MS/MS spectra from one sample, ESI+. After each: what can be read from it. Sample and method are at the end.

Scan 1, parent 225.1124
133.1013:100 147.1169:66[C11H15+ (loss of CH2O4)] 165.0913:48[C10H13O2+ (loss of C2H4O2)] 151.1119:47[C10H15O+ (loss of C2H2O3)] 207.1380:47 207.1019:46[C12H15O3+ (loss of H2O)] 85.0286:46[C4H5O2+ (loss of C8H12O2)] 123.1169:42[C9H15+ (loss of C3H2O4)] 119.0856:41[C9H11+ (loss of C3H6O4)] 93.0700:33[C7H9+ (loss of C5H8O4)] 105.0700:32[C8H9+ (loss of C4H8O4)] 179.1069:31[C11H15O2+ (loss of CH2O2)] 165.1275:29 225.1126:26[C12H17O4+ (precursor)] 91.0543:25[C7H7+ (loss of C5H10O4)] 123.0806:20 151.0756:19[C9H11O2+ (loss of C3H6O2)] 161.0964:18[C11H13O+ (loss of CH2O2 + H2O)] 147.0806:16[C10H11O+ (loss of C2H6O3)] 129.0182:15[C5H5O4+ (loss of C7H12)] 137.0963:14[C9H13O+ (loss of C3H4O3)] 95.0856:14[C7H11+ (loss of C5H6O4)] 189.0912:14[C12H13O2+ (loss of 2 H2O)] 99.0442:14[C5H7O2+ (loss of C7H10O2)] 109.0650:13[C7H9O+ (loss of C5H8O3)] 121.1012:13 175.1118:12 79.0545:12[C6H7+ (loss of C6H10O4)]
Call: Composition C12H17O4+; not identified further. (p = 1.00). RT 349 s.

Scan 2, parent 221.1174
147.0806:100[C10H11O+ (loss of C3H6O2)] 161.0963:43[C11H13O+ (loss of C2H4O2)] 221.1173:19[C13H17O3+ (precursor)] 143.0857:18[C11H11+ (loss of C2H6O3)] 119.0857:11[C9H11+ (loss of C4H6O3)] 189.0912:8[C12H13O2+ (loss of CH4O)] 79.0545:6[C6H7+ (loss of C7H10O3)] 105.0700:5[C8H9+ (loss of C5H8O3)]
Call: Composition C13H17O3+; not identified further. (p = 1.00). RT 344 s.

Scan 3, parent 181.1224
181.1225:100[C11H17O2+ (precursor)] 93.0700:44[C7H9+ (loss of C4H8O2)] 163.1120:19[C11H15O+ (loss of H2O)] 145.1014:13[C11H13+ (loss of 2 H2O)] 121.1013:11 121.0649:7[C8H9O+ (loss of C3H8O)] 123.0806:7 107.0493:5[C7H7O+ (loss of C4H10O)] 139.0755:5[C8H11O2+ (loss of C3H6)] 107.0856:4[C8H11+ (loss of C3H6O2)] 135.1170:4[C10H15+ (loss of CH2O2)] 119.0858:3[C9H11+ (loss of C2H6O2)] 91.0544:3[C7H7+ (loss of C4H10O2)] 79.0545:3[C6H7+ (loss of C5H10O2)] 111.0806:3[C7H11O+ (loss of C4H6O)] 95.0493:3[C6H7O+ (loss of C5H10O)] 109.0650:2[C7H9O+ (loss of C4H8O)] 81.0703:2[C6H9+ (loss of C5H8O2)] 105.0701:2[C8H9+ (loss of C3H8O2)] 149.0602:2 135.0808:2[C9H11O+ (loss of C2H6O)]
Call: Composition C11H17O2+; not identified further. (p = 1.00). RT 347 s.

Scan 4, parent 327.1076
225.0762:100[C11H13O5+ (loss of C4H6O3)] 235.0604:50[C12H11O5+ (loss of C3H8O3)] 295.0817:46[C14H15O7+ (loss of CH4O)] 203.0341:42 263.0554:36[C13H11O6+ (loss of C2H8O2)] 179.0705:33[C10H11O3+ (loss of C5H8O5)] 281.0660:27[C13H13O7+ (loss of C2H6O)] 207.0655:24[C11H11O4+ (loss of C4H8O4)] 175.0392:19[C10H7O3+ (loss of C5H12O5)] 221.0448:12[C11H9O5+ (loss of C4H10O3)] 193.0499:8[C10H9O4+ (loss of C5H10O4)] 277.0713:7[C14H13O6+ (loss of CH6O2)] 231.0292:6[C12H7O5+ (loss of C3H12O3)] 253.0709:5[C12H13O6+ (loss of C3H6O2)] 165.0550:5[C9H9O3+ (loss of C6H10O5)] 151.0392:4[C8H7O3+ (loss of C7H12O5)]
Call: C15H19O8+; most likely C15H18O8 as [M+H]+. No structure assigned. (p = 0.95). RT 337 s.

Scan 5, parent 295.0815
225.0762:100[C11H13O5+ (loss of C3H2O2)] 203.0341:56[C11H7O4+ (loss of C3H8O3)] 179.0705:44[C10H11O3+ (loss of C4H4O4)] 235.0605:36[C12H11O5+ (loss of C2H4O2)] 175.0392:35[C10H7O3+ (loss of C4H8O4)] 207.0655:25[C11H11O4+ (loss of C3H4O3)] 263.0555:24[C13H11O6+ (loss of CH4O)] 281.0661:20[C13H13O7+ (loss of CH2)] 221.0451:18[C11H9O5+ (loss of C3H6O2)] 193.0498:14[C10H9O4+ (loss of C4H6O3)] 196.1055:12 135.0806:11[C9H11O+ (loss of C5H4O6)] 277.1440:10 165.0551:10[C9H9O3+ (loss of C5H6O4)] 147.0441:9[C9H7O2+ (loss of C5H8O5)] 295.0810:8[C14H15O7+ (precursor)] 123.0807:7 151.0396:7[C8H7O3+ (loss of C6H8O4)] 231.0294:7[C12H7O5+ (loss of C2H8O2)] 161.0963:7[C11H13O+ (loss of C3H2O6)] 109.0648:6[C7H9O+ (loss of C7H6O6)] 259.1328:5 151.0752:5[C9H11O2+ (loss of C5H4O5)] 119.0860:5[C9H11+ (loss of C5H4O7)] 189.0905:5[C12H13O2+ (loss of C2H2O5)] 217.0866:5[C13H13O3+ (loss of CH2O4)] 175.0755:5[C11H11O2+ (loss of C3H4O5)] 97.0650:5[C6H9O+ (loss of C8H6O6)]
Call: Composition C14H15O7+; not identified further. (p = 0.95). RT 337 s.

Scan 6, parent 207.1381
133.1013:100 147.1169:19[C11H15+ (loss of C2H4O2)] 131.0856:16[C10H11+ (loss of C3H8O2)] 105.0700:13[C8H9+ (loss of C5H10O2)] 175.1120:13[C12H15O+ (loss of CH4O)] 91.0543:12[C7H7+ (loss of C6H12O2)] 207.1379:8[C13H19O2+ (precursor)] 147.0806:6[C10H11O+ (loss of C3H8O)] 119.0857:5[C9H11+ (loss of C4H8O2)]
Call: Composition C13H19O2+; not identified further. (p = 1.00). RT 349 s.

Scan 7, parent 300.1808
265.1437:100[C15H21O4+ (loss of H2O + NH3)] 247.1331:78[C15H19O3+ (loss of 2 H2O + NH3)] 283.1538:67[C15H23O5+ (loss of NH3)] 219.1383:60[C14H19O2+ (loss of CH7NO3)] 237.1487:51[C14H21O3+ (loss of CH5NO2)] 113.0598:46[C6H9O2+ (loss of C9H17NO3)] 155.0705:25[C8H11O3+ (loss of C7H15NO2)] 177.1275:24[C12H17O+ (loss of C3H9NO4)] 173.1325:19[C13H17+ (loss of C2H9NO5)] 159.1170:17[C12H15+ (loss of C3H11NO5)] 229.1229:17[C15H17O2+ (loss of H9NO3)] 201.1275:16[C14H17O+ (loss of CH9NO4)] 109.0649:16[C7H9O+ (loss of C8H17NO4)] 179.1068:16[C11H15O2+ (loss of C4H11NO3)] 97.0648:16[C6H9O+] 127.0754:15[C7H11O2+ (loss of C8H15NO3)] 205.1227:14[C13H17O2+ (loss of C2H9NO3)] 185.0811:13[C9H13O4+ (loss of C6H13NO)] 191.0705:13 121.1014:12 191.1428:11[C13H19O+ (loss of C2H7NO4)] 223.0965:10[C12H15O4+ (loss of C3H11NO)] 205.0864:10[C12H13O3+ (loss of C3H13NO2)] 189.0908:9[C12H13O2+ (loss of C3H13NO3)] 167.0706:9[C9H11O3+ (loss of C6H15NO2)] 149.0966:9[C10H13O+ (loss of C5H13NO4)] 123.0807:8 187.1123:8[C13H15O+ (loss of C2H11NO4)]
Call: C15H26NO5+; most likely C15H22O5 as [M+NH4]+. No structure assigned. (p = 0.98). RT 348 s.

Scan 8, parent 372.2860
86.0966:100[C5H12N+] 199.1806:58[C11H23N2O+ (loss of C8H15NO3)] 146.1177:18[C7H16NO2+] 227.1757:16[C12H23N2O2+ (loss of C7H15NO2)] 259.2019:4[C13H27N2O3+ (loss of C6H11NO)]
Call: C19H38N3O4+; most likely C19H37N3O4 as [M+H]+. No structure assigned. (p = 0.99). RT 352 s.

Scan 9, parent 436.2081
120.0809:100[C8H10N+] 176.0920:83[C7H14NO4+] 144.0657:31[C6H10NO3+] 116.0708:22[C5H10NO2+] 323.1606:22[C16H23N2O5+ (loss of C5H7NO2)] 84.0446:13[C4H6NO+] 158.0814:7[C7H12NO3+] 159.0654:5[C7H11O4+]
Call: C21H30N3O7+; most likely C21H29N3O7 as [M+H]+. No structure assigned. Likely class: Carboxylic acids and derivatives. (p = 1.00). RT 344 s.
Candidates for C21H29N3O7 [M+H]+, with the chance of each: COC(=O)CCC(NC(=O)C(Cc1ccccc1)NC(=O)C(C)NC(C)=O)C(=O)OC (in silico) 0.17; not listed 0.83

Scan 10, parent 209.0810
167.0705:100[C9H11O3+ (loss of C2H2O)] 177.0548:44[C10H9O3+ (loss of CH4O)] 209.0811:37[C11H13O4+ (precursor)] 149.0599:16[C9H9O2+ (loss of C2H4O2)] 191.1432:11 153.0912:10[C9H13O2+ (loss of C2O2)] 135.0443:4[C8H7O2+ (loss of C3H6O2)]
Call: Composition C11H13O4+; not identified further. (p = 1.00). RT 347 s.

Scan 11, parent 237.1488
237.1489:100[C14H21O3+ (precursor)] 219.1383:22[C14H19O2+ (loss of H2O)] 159.1171:14[C12H15+ (loss of C2H6O3)] 163.0756:12[C10H11O2+ (loss of C4H10O)] 177.1276:10[C12H17O+ (loss of C2H4O2)] 161.0964:8[C11H13O+ (loss of C3H8O2)] 181.0861:7[C10H13O3+ (loss of C4H8)] 201.1277:5[C14H17O+ (loss of 2 H2O)] 137.0599:5[C8H9O2+ (loss of C6H12O)] 177.0915:5[C11H13O2+ (loss of C3H8O)] 85.0286:4[C4H5O2+ (loss of C10H16O)] 133.1014:4 135.1170:4[C10H15+ (loss of C4H6O3)] 119.0857:4[C9H11+ (loss of C5H10O3)] 135.0807:4[C9H11O+ (loss of C5H10O2)] 121.0650:4[C8H9O+ (loss of C6H12O2)] 99.0442:3[C5H7O2+ (loss of C9H14O)] 117.0700:3[C9H9+ (loss of C5H12O3)] 173.1329:3[C13H17+ (loss of CH2O2 + H2O)] 131.0857:3[C10H11+ (loss of C4H10O3)] 159.0811:2[C11H11O+ (loss of C3H10O2)] 109.0650:2[C7H9O+ (loss of C7H12O2)] 93.0700:2[C7H9+ (loss of C7H12O3)] 177.0403:2 125.0598:2[C7H9O2+ (loss of C7H12O)] 205.0861:2 149.0963:2[C10H13O+ (loss of C4H8O2)] 107.0857:2[C8H11+ (loss of C6H10O3)]
Call: C14H21O3+; most likely C14H20O3 as [M+H]+. No structure assigned. (p = 0.88). RT 339 s.

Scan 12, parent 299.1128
225.0761:100[C11H13O5+ (loss of C3H6O2)] 235.0604:35[C12H11O5+ (loss of C2H8O2)] 267.0866:17[C13H15O6+ (loss of CH4O)] 207.0653:13[C11H11O4+ (loss of C3H8O3)] 179.0705:12[C10H11O3+ (loss of C4H8O4)] 299.1129:7[C14H19O7+ (precursor)] 193.0499:7[C10H9O4+ (loss of C4H10O3)] 95.0493:6[C6H7O+] 151.0754:6[C9H11O2+ (loss of C5H8O5)] 123.0806:5 175.0393:4 239.0912:4[C12H15O5+ (loss of C2H4O2)]
Call: C14H19O7+; most likely C14H18O7 as [M+H]+. No structure assigned. (p = 0.95). RT 337 s.

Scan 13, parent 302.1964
239.1281:100[C13H19O4+ (loss of C2H9NO)] 253.1074:96 193.0862:79 175.0755:79 235.0966:69 123.0805:60 207.1018:59[C12H15O3+ (loss of C3H13NO2)] 203.0704:56 209.1175:55[C12H17O3+ (loss of C3H11NO2)] 270.2431:53 225.1125:50[C12H17O4+ (loss of C3H11NO)] 267.1230:42 179.1068:42 113.0598:39[C6H9O2+ (loss of C9H19NO3)] 221.0815:38 267.1591:37[C15H23O4+ (loss of H2O + NH3)] 151.0756:32[C9H11O2+ (loss of C6H17NO3)] 179.0707:30 161.0963:30[C11H13O+ (loss of C4H15NO4)] 153.0911:28[C9H13O2+ (loss of C6H15NO3)] 147.0806:28[C10H11O+ (loss of C5H17NO4)] 119.0857:27[C9H11+ (loss of C6H17NO5)] 189.0911:27[C12H13O2+ (loss of C3H15NO3)] 99.0441:27[C5H7O2+] 161.0599:26[C10H9O2+ (loss of C5H19NO3)] 133.1013:26 139.0756:24[C8H11O2+ (loss of C7H17NO3)] 93.0700:23[C7H9+]
Call: C15H28NO5+; most likely C15H24O5 as [M+NH4]+. No structure assigned. (p = 0.91). RT 353 s.

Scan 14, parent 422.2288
136.0759:100[C8H10NO+] 117.0548:86[C5H9O3+] 86.0966:74[C5H12N+] 249.1600:65[C14H21N2O2+ (loss of C7H11NO4)] 215.1395:60[C10H19N2O3+] 120.0810:57[C8H10N+] 217.0976:47[C12H13N2O2+] 87.0442:43[C4H7O2+] 146.1178:42[C7H16NO2+] 103.0391:37[C4H7O3+] 180.1022:24[C10H14NO2+] 89.0599:24 277.1548:17[C15H21N2O3+ (loss of C6H11NO3)] 133.0861:17 249.1238:17[C13H17N2O3+ (loss of C8H15NO3)] 277.1188:15[C14H17N2O4+ (loss of C7H15NO2)] 243.1343:11[C11H19N2O4+ (loss of C10H13NO2)] 170.1177:10[C9H16NO2+] 161.0815:9[C7H13O4+] 102.0551:8[C4H8NO2+] 275.1602:7[C12H23N2O5+ (loss of C9H9NO)] 103.0754:7[C5H11O2+] 259.2021:6[C13H27N2O3+ (loss of C8H5NO3)] 177.1125:6 183.1132:5[C9H15N2O2+] 172.0755:4[C11H10NO+]
Call: C21H32N3O6+; most likely C21H31N3O6 as [M+H]+. No structure assigned. Likely class: Polypeptides. (p = 0.92). RT 340 s.

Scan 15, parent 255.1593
123.0806:100 109.1014:75[C8H13+ (loss of C6H10O4)] 137.0963:39[C9H13O+ (loss of C5H10O3)] 219.1383:37[C14H19O2+ (loss of 2 H2O)] 179.1069:32[C11H15O2+ (loss of C3H8O2)] 101.0599:28[C5H9O2+ (loss of C9H14O2)] 139.0755:24[C8H11O2+ (loss of C6H12O2)] 159.1171:23[C12H15+ (loss of C2H8O4)] 97.0650:20[C6H9O+ (loss of C8H14O3)] 201.1276:20[C14H17O+ (loss of 3 H2O)] 95.0857:18[C7H11+ (loss of C7H12O4)] 177.1276:17[C12H17O+ (loss of C2H6O3)] 223.0968:16 255.1595:10[C14H23O4+ (precursor)] 161.0963:8[C11H13O+ (loss of C3H10O3)] 121.1014:8 99.0442:8[C5H7O2+ (loss of C9H16O2)] 237.1489:8[C14H21O3+ (loss of H2O)] 119.0858:6[C9H11+ (loss of C5H12O4)] 141.0911:6[C8H13O2+ (loss of C6H10O2)] 163.0756:6 135.0806:5[C9H11O+ (loss of C5H12O3)] 195.1019:5[C11H15O3+ (loss of C3H8O)] 135.1171:4[C10H15+ (loss of C4H8O4)] 197.1175:4[C11H17O3+ (loss of C3H6O)] 109.0650:4[C7H9O+ (loss of C7H14O3)]
Call: C14H23O4+; most likely C14H22O4 as [M+H]+. No structure assigned. (p = 0.71). RT 342 s.

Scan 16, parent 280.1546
109.1013:100[C8H13+ (loss of C7H9NO4)] 146.0894:60 145.0861:56[C7H13O3+ (loss of C8H9NO)] 125.0963:46[C8H13O+ (loss of C7H9NO3)] 199.1329:33[C11H19O3+ (loss of C4H3NO)] 157.0500:26[C7H9O4+ (loss of C8H13N)] 280.1584:18 107.0856:12[C8H11+ (loss of C7H11NO4)] 220.0970:10[C12H14NO3+ (loss of C3H8O)] 127.1118:10[C8H15O+ (loss of C7H7NO3)] 87.0443:10[C4H7O2+ (loss of C11H15NO2)] 104.0706:9[C4H10NO2+ (loss of C11H12O2)] 262.1122:8 150.0270:7 149.0234:7[C8H5O3+ (loss of C7H17NO)] 248.0922:6 167.1067:6[C10H15O2+ (loss of C5H7NO2)] 121.1014:6 79.0544:6[C6H7+] 81.0702:6[C6H9+ (loss of C9H13NO4)] 149.0961:6[C10H13O+ (loss of C5H9NO3)] 143.0341:5[C6H7O4+ (loss of C9H15N)] 234.1133:5[C13H16NO3+ (loss of C2H6O)] 176.1072:5[C11H14NO+ (loss of C4H8O3)] 217.0862:5[C13H13O3+ (loss of C2H9NO)] 263.1296:5 93.0700:5[C7H9+ (loss of C8H13NO4)] 88.0477:5
Call: Composition C15H22NO4+; not identified further. (p = 0.95). RT 346 s.

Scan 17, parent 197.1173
179.1069:100[C11H15O2+ (loss of H2O)] 123.0806:93 119.0858:85[C9H11+ (loss of C2H6O3)] 137.0963:80[C9H13O+ (loss of C2H4O2)] 197.1174:77[C11H17O3+ (precursor)] 109.0650:69[C7H9O+ (loss of C4H8O2)] 137.0599:67[C8H9O2+ (loss of C3H8O)] 139.0757:45 105.0701:39[C8H9+ (loss of C3H8O3)] 135.1170:37 109.1014:37[C8H13+ (loss of C3H4O3)] 95.0858:34[C7H11+ (loss of C4H6O3)] 133.1014:34 107.0857:32[C8H11+ (loss of C3H6O3)] 161.0963:31[C11H13O+ (loss of 2 H2O)] 91.0544:31[C7H7+ (loss of C4H10O3)] 165.0912:31[C10H13O2+ (loss of CH4O)] 93.0700:26[C7H9+ (loss of C4H8O3)] 153.1389:25 151.1120:21[C10H15O+ (loss of CH2O2)] 95.0493:21[C6H7O+ (loss of C5H10O2)] 147.0807:20[C10H11O+ (loss of CH6O2)] 81.0702:19[C6H9+ (loss of C5H8O3)] 121.1014:17 97.0651:17[C6H9O+ (loss of C5H8O2)] 165.0547:16 121.0649:12[C8H9O+ (loss of C3H8O2)] 123.0443:12[C7H7O2+ (loss of C4H10O)]
Call: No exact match. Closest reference: Methyl jasmonate, CCC=CCC1C(=O)CCC1CC(=O)OC ([M+H]+ 225.1485), shifted by -28.0313 (-C2H4). Formula C11H16O3, [M+H]+. The scaffold is a hypothesis. RT 337 s.

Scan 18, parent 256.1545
207.1017:100[C12H15O3+ (loss of CH7NO)] 189.0911:96[C12H13O2+ (loss of CH9NO2)] 161.0962:77[C11H13O+ (loss of C2H9NO3)] 239.1279:74[C13H19O4+ (loss of NH3)] 147.0805:58[C10H11O+ (loss of C3H11NO3)] 119.0856:36[C9H11+ (loss of C4H11NO4)] 221.1174:36[C13H17O3+ (loss of H2O + NH3)] 179.1068:33[C11H15O2+ (loss of C2H7NO2)] 165.0911:24[C10H13O2+ (loss of C3H9NO2)] 163.1118:23[C11H15O+ (loss of C2H7NO3)] 143.0856:17[C11H11+ (loss of C2H11NO4)] 105.0699:10[C8H9+ (loss of C5H13NO4)] 137.0962:9[C9H13O+ (loss of C4H9NO3)] 177.0912:6[C11H13O2+ (loss of C2H9NO2)] 121.0648:5[C8H9O+ (loss of C5H13NO3)] 171.0806:5[C12H11O+ (loss of CH11NO3)] 133.1012:4 123.0804:4 91.0542:4[C7H7+ (loss of C6H15NO4)]
Call: C13H22NO4+; most likely C13H18O4 as [M+NH4]+. No structure assigned. (p = 0.99). RT 341 s.
Candidates for C13H18O4 [M+NH4]+, with the chance of each: methyl 2-[3-oxo-2-[(E)-4-oxopent-2-enyl]cyclopentyl]acetate, COC(=O)CC1CCC(=O)C1CC=CC(C)=O 0.18; not listed 0.82

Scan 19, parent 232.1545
129.0911:100[C7H13O2+ (loss of C4H9NO2)] 155.1068:48[C9H15O2+ (loss of C2H7NO2)] 215.1281:27[C11H19O4+ (loss of NH3)] 101.0962:21[C6H13O+ (loss of C5H9NO3)] 97.0649:17[C6H9O+ (loss of C5H13NO3)] 157.0861:17[C8H13O3+ (loss of C3H9NO)] 113.0962:7[C7H13O+ (loss of C4H9NO3)] 95.0856:7[C7H11+ (loss of C4H11NO4)] 197.1173:6[C11H17O3+ (loss of H2O + NH3)]
Call: Composition C11H22NO4+; not identified further. (p = 1.00). RT 349 s.

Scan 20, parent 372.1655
295.0819:100[C14H15O7+ (loss of C3H11NO)] 225.0760:66[C11H13O5+ (loss of C6H13NO3)] 235.0605:48 263.0555:30 203.0335:25[C11H7O4+ (loss of C6H19NO4)] 337.1653:21 179.0707:20[C10H11O3+ (loss of C7H15NO5)] 207.0654:18[C11H11O4+ (loss of C6H15NO4)] 281.0674:17 337.1275:15 319.1549:13 291.1595:13 211.0956:12 153.0550:12[C8H9O3+] 109.0650:12[C7H9O+] 323.1121:11[C16H19O7+ (loss of CH7NO)] 151.0758:11[C9H11O2+] 109.1011:11[C8H13+] 139.0754:11[C8H11O2+] 169.0864:10[C9H13O3+] 305.1021:10[C16H17O6+ (loss of CH9NO2)] 259.0971:10[C15H15O4+ (loss of C2H11NO4)] 167.0704:10[C9H11O3+] 263.1281:10[C15H19O4+ (loss of C2H7NO4)] 217.0869:9 123.0805:9 97.0650:9[C6H9O+] 165.0914:9[C10H13O2+]
Call: C17H26NO8+; most likely C17H22O8 as [M+NH4]+. No structure assigned. (p = 0.97). RT 338 s.

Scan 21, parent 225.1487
151.1119:100[C10H15O+ (loss of C3H6O2)] 165.0912:91[C10H13O2+ (loss of C3H8O)] 133.1013:88 147.1170:74[C11H15+ (loss of C2H6O3)] 207.1018:31 105.0700:27[C8H9+ (loss of C5H12O3)] 119.0857:20[C9H11+ (loss of C4H10O3)] 93.0700:19[C7H9+ (loss of C6H12O3)] 91.0543:19[C7H7+ (loss of C6H14O3)] 207.1379:18[C13H19O2+ (loss of H2O)] 175.1119:16[C12H15O+ (loss of CH6O2)] 225.1485:16[C13H21O3+ (precursor)] 109.0649:15[C7H9O+ (loss of C6H12O2)] 179.1070:14[C11H15O2+ (loss of C2H6O)] 109.1013:14[C8H13+ (loss of C5H8O3)] 151.0757:13[C9H11O2+ (loss of C4H10O)] 193.1225:11[C12H17O2+ (loss of CH4O)] 169.0861:10[C9H13O3+ (loss of C4H8)] 165.1277:9[C11H17O+ (loss of C2H4O2)] 81.0701:8[C6H9+ (loss of C7H12O3)] 107.0856:8[C8H11+ (loss of C5H10O3)] 131.0856:8[C10H11+ (loss of C3H10O3)] 147.0807:8[C10H11O+ (loss of C3H10O2)] 99.0442:7[C5H7O2+ (loss of C8H14O)] 161.0962:7[C11H13O+ (loss of C2H8O2)] 127.0391:6[C6H7O3+ (loss of C7H14)] 123.0805:6 137.0963:6[C9H13O+ (loss of C4H8O2)]
Call: C13H21O3+; most likely C13H20O3 as [M+H]+. No structure assigned. (p = 0.95). RT 353 s.
Candidates for C13H20O3 [M+H]+, with the chance of each: Methyl jasmonate, CCC=CCC1C(=O)CCC1CC(=O)OC 0.22; not listed 0.78

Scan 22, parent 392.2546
185.1651:100[C10H21N2O+] 149.0235:97[C8H5O3+] 180.1021:89[C10H14NO2+] 86.0966:85[C5H12N+] 120.0809:65[C8H10N+] 150.0269:49 213.1601:29[C11H21N2O2+ (loss of C10H13NO2)] 167.0339:7[C8H7O4+] 279.1712:6[C15H23N2O3+ (loss of C6H11NO)] 163.0756:5[C10H11O2+] 121.0652:5[C8H9O+] 145.0862:4[C7H13O3+]
Call: C21H34N3O4+; most likely C21H33N3O4 as [M+H]+. No structure assigned. Likely class: Polypeptides. (p = 0.96). RT 344 s.

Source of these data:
Species: Pseudo-nitzschia cuspidata
Mass spectrometer: Q Exactive
Sample metadata: method: Q Exactive; treatment: jasmonic acid
Data set: 220420 PcuspJA EnvMetabOrbi
